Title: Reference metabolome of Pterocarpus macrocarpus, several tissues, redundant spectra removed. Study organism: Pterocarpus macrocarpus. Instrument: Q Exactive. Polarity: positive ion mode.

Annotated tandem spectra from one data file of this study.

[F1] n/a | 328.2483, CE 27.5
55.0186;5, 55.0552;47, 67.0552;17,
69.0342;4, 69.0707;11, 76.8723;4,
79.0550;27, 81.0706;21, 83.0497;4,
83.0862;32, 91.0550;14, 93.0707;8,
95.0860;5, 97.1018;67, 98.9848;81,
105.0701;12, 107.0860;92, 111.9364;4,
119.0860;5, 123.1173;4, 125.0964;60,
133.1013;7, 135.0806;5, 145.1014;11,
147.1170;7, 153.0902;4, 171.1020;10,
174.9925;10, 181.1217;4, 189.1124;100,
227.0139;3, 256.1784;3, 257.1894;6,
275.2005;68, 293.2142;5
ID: The ion is C18H34NO4+. (p = 0.93).
Peak assignments: 55.0186 C3H3O+; 55.0552 C4H7+; 67.0552 C5H7+; 69.0342 C4H5O+; 69.0707 C5H9+; 79.0550 C6H7+; 81.0706 C6H9+; 83.0497 C5H7O+; 83.0862 C6H11+; 91.0550 C7H7+; 93.0707 C7H9+; 95.0860 C7H11+; 97.1018 C7H13+; 105.0701 C8H9+; 107.0860 C8H11+; 119.0860 C9H11+; 125.0964 C8H13O+; 133.1013 C10H13+; 135.0806 C9H11O+; 145.1014 C11H13+; 147.1170 C11H15+; 171.1020 C9H15O3+; 189.1124 C9H17O4+; 275.2005 C18H27O2+ loss of 2 H2O + NH3

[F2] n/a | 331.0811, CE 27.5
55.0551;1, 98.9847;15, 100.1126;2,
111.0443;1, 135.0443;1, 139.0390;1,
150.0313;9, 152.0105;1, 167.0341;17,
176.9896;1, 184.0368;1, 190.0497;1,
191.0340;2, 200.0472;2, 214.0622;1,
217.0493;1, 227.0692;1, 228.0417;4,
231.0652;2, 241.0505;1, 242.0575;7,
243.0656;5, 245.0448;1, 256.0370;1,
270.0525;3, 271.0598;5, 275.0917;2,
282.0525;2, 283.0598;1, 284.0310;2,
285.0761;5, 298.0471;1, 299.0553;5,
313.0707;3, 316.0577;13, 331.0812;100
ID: The ion is C17H15O7+. Likely class: Isoflavonoids. (p = 1.00).
Peak assignments: 55.0551 C4H7+; 111.0443 C6H7O2+; 135.0443 C8H7O2+; 139.0390 C7H7O3+; 150.0313 C8H6O3+•; 167.0341 C8H7O4+; 191.0340 C10H7O4+; 217.0493 C12H9O4+; 228.0417 C13H8O4+•; 231.0652 C13H11O4+; 241.0505 C14H9O4+ loss of C3H6O3; 242.0575 C14H10O4+•; 243.0656 C14H11O4+ loss of C3H4O3; 245.0448 C13H9O5+ loss of C4H6O2; 270.0525 C15H10O5+•; 271.0598 C15H11O5+ loss of C2H4O2; 275.0917 C15H15O5+ loss of C2O2; 282.0525 C16H10O5+•; 285.0761 C16H13O5+ loss of CH2O2; 299.0553 C16H11O6+ loss of CH4O; 313.0707 C17H13O6+ loss of H2O; 316.0577 C16H12O7+•; 331.0812 C17H15O7+ (precursor)

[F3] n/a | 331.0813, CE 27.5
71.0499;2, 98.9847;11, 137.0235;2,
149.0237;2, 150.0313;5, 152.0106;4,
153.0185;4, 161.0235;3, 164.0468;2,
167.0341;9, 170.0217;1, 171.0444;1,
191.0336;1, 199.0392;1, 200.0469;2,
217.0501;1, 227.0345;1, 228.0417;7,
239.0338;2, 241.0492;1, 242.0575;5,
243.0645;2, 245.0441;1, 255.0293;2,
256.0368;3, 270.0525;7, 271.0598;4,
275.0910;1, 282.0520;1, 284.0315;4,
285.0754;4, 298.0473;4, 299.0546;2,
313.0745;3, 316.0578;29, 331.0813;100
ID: The ion is C17H15O7+. (p = 1.00).
Peak assignments: 71.0499 C4H7O+; 137.0235 C7H5O3+; 149.0237 C8H5O3+; 150.0313 C8H6O3+•; 152.0106 C7H4O4+•; 153.0185 C7H5O4+; 161.0235 C9H5O3+; 167.0341 C8H7O4+; 191.0336 C10H7O4+; 199.0392 C12H7O3+; 217.0501 C12H9O4+; 227.0345 C13H7O4+; 228.0417 C13H8O4+•; 242.0575 C14H10O4+•; 245.0441 C13H9O5+ loss of C4H6O2; 256.0368 C14H8O5+•; 270.0525 C15H10O5+•; 284.0315 C15H8O6+•; 298.0473 C16H10O6+•; 316.0578 C16H12O7+•; 331.0813 C17H15O7+ (precursor)

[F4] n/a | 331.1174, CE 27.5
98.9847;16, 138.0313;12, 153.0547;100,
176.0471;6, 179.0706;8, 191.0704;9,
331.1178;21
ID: Likely formula C18H18O6 ([M+H]+, ion C18H19O6+). (p = 0.86).
Peak assignments: 138.0313 C7H6O3+•; 153.0547 C8H9O3+; 179.0706 C10H11O3+; 191.0704 C11H11O3+; 331.1178 C18H19O6+ (precursor)

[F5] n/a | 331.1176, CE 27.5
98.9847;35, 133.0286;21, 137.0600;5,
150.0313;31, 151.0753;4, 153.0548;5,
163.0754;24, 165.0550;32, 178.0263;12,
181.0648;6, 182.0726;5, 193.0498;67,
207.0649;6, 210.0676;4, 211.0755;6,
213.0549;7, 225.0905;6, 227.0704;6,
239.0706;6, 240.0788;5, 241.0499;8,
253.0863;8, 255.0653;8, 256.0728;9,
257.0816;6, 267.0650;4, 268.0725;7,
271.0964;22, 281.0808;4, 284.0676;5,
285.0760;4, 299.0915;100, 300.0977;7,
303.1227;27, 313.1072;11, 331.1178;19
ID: The ion is C18H19O6+. (p = 1.00).
Peak assignments: 133.0286 C8H5O2+; 137.0600 C8H9O2+; 150.0313 C8H6O3+•; 153.0548 C8H9O3+; 163.0754 C10H11O2+; 165.0550 C9H9O3+; 178.0263 C9H6O4+•; 181.0648 C13H9O+; 193.0498 C10H9O4+; 207.0649 C11H11O4+; 211.0755 C14H11O2+; 213.0549 C13H9O3+; 227.0704 C14H11O3+; 239.0706 C15H11O3+ loss of C3H8O3; 241.0499 C14H9O4+ loss of C4H10O2; 253.0863 C16H13O3+ loss of C2H6O3; 255.0653 C15H11O4+ loss of C3H8O2; 257.0816 C15H13O4+ loss of C3H6O2; 267.0650 C16H11O4+ loss of C2H8O2; 271.0964 C16H15O4+ loss of C2H4O2; 285.0760 C16H13O5+ loss of C2H6O; 299.0915 C17H15O5+ loss of CH4O; 303.1227 C17H19O5+ loss of CO; 313.1072 C18H17O5+ loss of H2O; 331.1178 C18H19O6+ (precursor)

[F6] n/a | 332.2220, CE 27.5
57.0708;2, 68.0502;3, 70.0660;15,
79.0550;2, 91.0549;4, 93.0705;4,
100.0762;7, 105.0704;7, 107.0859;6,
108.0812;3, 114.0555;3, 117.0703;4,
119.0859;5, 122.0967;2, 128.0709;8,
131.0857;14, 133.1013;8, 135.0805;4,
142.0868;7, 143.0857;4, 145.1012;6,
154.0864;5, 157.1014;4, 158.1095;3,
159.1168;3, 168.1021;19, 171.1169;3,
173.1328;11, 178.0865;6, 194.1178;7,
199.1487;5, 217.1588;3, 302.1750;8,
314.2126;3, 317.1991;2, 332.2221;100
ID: The ion is C20H30NO3+. (p = 0.99).
Peak assignments: 57.0708 C4H9+; 68.0502 C4H6N+; 70.0660 C4H8N+; 79.0550 C6H7+; 91.0549 C7H7+; 93.0705 C7H9+; 100.0762 C5H10NO+; 105.0704 C8H9+; 107.0859 C8H11+; 108.0812 C7H10N+; 114.0555 C5H8NO2+; 117.0703 C9H9+; 119.0859 C9H11+; 122.0967 C8H12N+; 128.0709 C6H10NO2+; 131.0857 C10H11+; 133.1013 C10H13+; 135.0805 C9H11O+; 142.0868 C7H12NO2+; 143.0857 C11H11+; 145.1012 C11H13+; 154.0864 C8H12NO2+; 157.1014 C12H13+; 158.1095 C12H14+•; 159.1168 C12H15+; 168.1021 C9H14NO2+; 171.1169 C13H15+; 173.1328 C13H17+; 178.0865 C10H12NO2+; 194.1178 C11H16NO2+; 199.1487 C15H19+; 217.1588 C15H21O+; 302.1750 C18H24NO3+ loss of C2H6; 314.2126 C20H28NO2+ loss of H2O; 317.1991 C19H27NO3+•; 332.2221 C20H30NO3+ (precursor)

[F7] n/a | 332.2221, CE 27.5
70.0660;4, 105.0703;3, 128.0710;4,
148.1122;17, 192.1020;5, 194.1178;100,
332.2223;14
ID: The ion is C20H30NO3+. (p = 1.00).
Peak assignments: 128.0710 C6H10NO2+; 148.1122 C10H14N+; 192.1020 C11H14NO2+; 194.1178 C11H16NO2+; 332.2223 C20H30NO3+ (precursor)

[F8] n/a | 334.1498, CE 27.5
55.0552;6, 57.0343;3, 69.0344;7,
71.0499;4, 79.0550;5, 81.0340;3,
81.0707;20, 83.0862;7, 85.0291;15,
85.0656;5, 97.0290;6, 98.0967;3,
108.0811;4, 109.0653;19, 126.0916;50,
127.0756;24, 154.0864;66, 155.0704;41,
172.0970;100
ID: The ion is C14H24NO8+. (p = 1.00).
Peak assignments: 55.0552 C4H7+; 69.0344 C4H5O+; 71.0499 C4H7O+; 79.0550 C6H7+; 81.0707 C6H9+; 83.0862 C6H11+; 85.0291 C4H5O2+; 85.0656 C5H9O+; 97.0290 C5H5O2+; 108.0811 C7H10N+; 109.0653 C7H9O+; 126.0916 C7H12NO+; 127.0756 C7H11O2+; 154.0864 C8H12NO2+; 155.0704 C8H11O3+; 172.0970 C8H14NO3+

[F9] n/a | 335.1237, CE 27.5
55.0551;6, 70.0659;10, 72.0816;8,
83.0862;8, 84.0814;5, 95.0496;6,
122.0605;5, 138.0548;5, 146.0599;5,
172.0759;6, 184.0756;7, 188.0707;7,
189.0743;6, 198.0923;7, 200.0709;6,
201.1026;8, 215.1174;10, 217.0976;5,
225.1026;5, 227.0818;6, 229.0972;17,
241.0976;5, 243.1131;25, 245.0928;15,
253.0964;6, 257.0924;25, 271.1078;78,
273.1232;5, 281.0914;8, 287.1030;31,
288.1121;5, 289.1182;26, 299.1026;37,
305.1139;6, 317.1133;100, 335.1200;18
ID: Likely formula C16H18N2O6 ([M+H]+, ion C16H19N2O6+). (p = 0.83).
Peak assignments: 55.0551 C4H7+; 70.0659 C4H8N+; 72.0816 C4H10N+; 83.0862 C6H11+; 84.0814 C5H10N+; 95.0496 C6H7O+; 122.0605 C7H8NO+; 138.0548 C7H8NO2+; 146.0599 C9H8NO+; 172.0759 C11H10NO+; 184.0756 C12H10NO+; 188.0707 C11H10NO2+; 198.0923 C13H12NO+; 200.0709 C12H10NO2+; 201.1026 C12H13N2O+; 217.0976 C12H13N2O2+; 225.1026 C14H13N2O+; 227.0818 C13H11N2O2+; 229.0972 C13H13N2O2+; 241.0976 C14H13N2O2+ loss of C2H6O4; 243.1131 C14H15N2O2+ loss of C2H4O4; 245.0928 C13H13N2O3+ loss of C3H6O3; 257.0924 C14H13N2O3+ loss of C2H6O3; 271.1078 C15H15N2O3+ loss of CH2O2 + H2O; 273.1232 C15H17N2O3+ loss of CH2O3; 287.1030 C15H15N2O4+ loss of CH4O2; 289.1182 C15H17N2O4+ loss of CH2O2; 299.1026 C16H15N2O4+ loss of 2 H2O; 305.1139 C15H17N2O5+ loss of CH2O; 317.1133 C16H17N2O5+ loss of H2O

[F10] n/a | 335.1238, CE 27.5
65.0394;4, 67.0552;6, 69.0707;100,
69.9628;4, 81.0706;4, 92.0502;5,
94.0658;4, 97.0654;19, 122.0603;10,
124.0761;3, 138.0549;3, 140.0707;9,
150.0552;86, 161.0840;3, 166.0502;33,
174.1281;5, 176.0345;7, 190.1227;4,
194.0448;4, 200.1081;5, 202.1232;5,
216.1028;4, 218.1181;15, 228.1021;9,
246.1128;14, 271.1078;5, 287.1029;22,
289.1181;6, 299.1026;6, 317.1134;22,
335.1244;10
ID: The ion is C16H19N2O6+. (p = 0.95).
Peak assignments: 65.0394 C5H5+; 67.0552 C5H7+; 69.0707 C5H9+; 81.0706 C6H9+; 92.0502 C6H6N+; 94.0658 C6H8N+; 97.0654 C6H9O+; 122.0603 C7H8NO+; 140.0707 C7H10NO2+; 150.0552 C8H8NO2+; 166.0502 C8H8NO3+; 174.1281 C12H16N+; 176.0345 C9H6NO3+; 194.0448 C9H8NO4+; 200.1081 C13H14NO+; 202.1232 C13H16NO+; 218.1181 C13H16NO2+; 228.1021 C14H14NO2+; 246.1128 C14H16NO3+ loss of C2H3NO3; 271.1078 C15H15N2O3+ loss of CH2O2 + H2O; 287.1029 C15H15N2O4+ loss of CH4O2; 299.1026 C16H15N2O4+ loss of 2 H2O; 317.1134 C16H17N2O5+ loss of H2O; 335.1244 C16H19N2O6+ (precursor)

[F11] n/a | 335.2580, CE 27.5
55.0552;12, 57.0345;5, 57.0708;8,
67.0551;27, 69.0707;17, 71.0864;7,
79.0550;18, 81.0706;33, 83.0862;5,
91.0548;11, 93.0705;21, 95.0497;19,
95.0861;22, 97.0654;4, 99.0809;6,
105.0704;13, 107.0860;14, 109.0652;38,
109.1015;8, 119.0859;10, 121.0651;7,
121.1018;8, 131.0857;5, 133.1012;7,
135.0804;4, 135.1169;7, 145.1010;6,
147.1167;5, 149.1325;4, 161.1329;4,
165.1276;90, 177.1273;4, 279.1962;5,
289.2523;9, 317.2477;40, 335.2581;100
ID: Level 3: related to FA 18:4, with +C3H6O (+58.0419 Da). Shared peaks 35, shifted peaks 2. That gives C21H34O3 ([M+H]+). The scaffold is a hypothesis.
Peak assignments: 55.0552 C4H7+; 57.0708 C4H9+; 67.0551 C5H7+; 69.0707 C5H9+; 71.0864 C5H11+; 79.0550 C6H7+; 81.0706 C6H9+; 83.0862 C6H11+; 91.0548 C7H7+; 93.0705 C7H9+; 95.0497 C6H7O+; 95.0861 C7H11+; 97.0654 C6H9O+; 105.0704 C8H9+; 107.0860 C8H11+; 109.0652 C7H9O+; 109.1015 C8H13+; 119.0859 C9H11+; 121.1018 C9H13+; 131.0857 C10H11+; 133.1012 C10H13+; 135.1169 C10H15+; 145.1010 C11H13+; 147.1167 C11H15+; 149.1325 C11H17+; 161.1329 C12H17+; 165.1276 C11H17O+; 177.1273 C12H17O+; 317.2477 C21H33O2+ loss of H2O; 335.2581 C21H35O3+ (precursor)

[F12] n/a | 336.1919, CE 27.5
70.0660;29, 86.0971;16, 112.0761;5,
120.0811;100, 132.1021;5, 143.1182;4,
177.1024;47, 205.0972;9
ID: Likely formula C17H25N3O4 ([M+H]+, ion C17H26N3O4+). (p = 0.97).
Candidates for C17H25N3O4 [M+H]+, with the chance of each: 0.20 Gly-Phe-Leu, CC(C)CC(NC(=O)C(Cc1ccccc1)NC(=O)CN)C(=O)O; 0.06 Gly-Phe-Ile, CCC(C)C(NC(=O)C(Cc1ccccc1)NC(=O)CN)C(=O)O; 0.03 Phe-Gly-Leu, CC(C)CC(NC(=O)CNC(=O)C(N)Cc1ccccc1)C(=O)O; 0.71 none of these
Peak assignments: 70.0660 C4H8N+; 86.0971 C5H12N+; 112.0761 C6H10NO+; 120.0811 C8H10N+; 132.1021 C6H14NO2+; 143.1182 C7H15N2O+; 177.1024 C10H13N2O+; 205.0972 C11H13N2O2+
